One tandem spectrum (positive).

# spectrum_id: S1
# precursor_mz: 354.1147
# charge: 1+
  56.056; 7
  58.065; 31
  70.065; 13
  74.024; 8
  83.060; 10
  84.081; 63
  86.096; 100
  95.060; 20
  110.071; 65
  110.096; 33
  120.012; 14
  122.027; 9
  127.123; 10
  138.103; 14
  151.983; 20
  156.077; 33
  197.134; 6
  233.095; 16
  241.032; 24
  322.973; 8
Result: Ion C12H24N3O5S2+, likely [M+H]+ of C12H23N3O5S2; structure open. Class: Carboxylic acids and derivatives. Retention time: 670 s. CE 50.
Peak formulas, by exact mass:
  241.032 = C6H13N2O4S2+
  233.095 = C9H17N2O3S+
  156.077 = C6H10N3O2+
  151.983 = C3H6NO2S2+
  138.103 = C7H12N3+
  127.123 = C7H15N2+
  122.027 = C3H8NO2S+
  120.012 = C3H6NO2S+
  110.096 = C7H12N+
  110.071 = C5H8N3+
  95.060 = C5H7N2+
  86.096 = C5H12N+
  84.081 = C5H10N+
  83.060 = C4H7N2+
  74.024 = C2H4NO2+
  70.065 = C4H8N+
  58.065 = C3H8N+
Chance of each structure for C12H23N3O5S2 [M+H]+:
  CC(C)CC(N)C(=O)NC(CSSCC(N)C(=O)O)C(=O)O (in silico): 0.07
  CCC(C)C(N)C(=O)NC(CSSCC(N)C(=O)O)C(=O)O (in silico): 0.06
  none of these: 0.87

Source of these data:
Organism: Escherichia coli
Instrument: Thermo Orbitrap Exploris 240
Strain: clinical isolate
Time: 4 h
Material: culture supernatant
Treatment: untreated growth control
Data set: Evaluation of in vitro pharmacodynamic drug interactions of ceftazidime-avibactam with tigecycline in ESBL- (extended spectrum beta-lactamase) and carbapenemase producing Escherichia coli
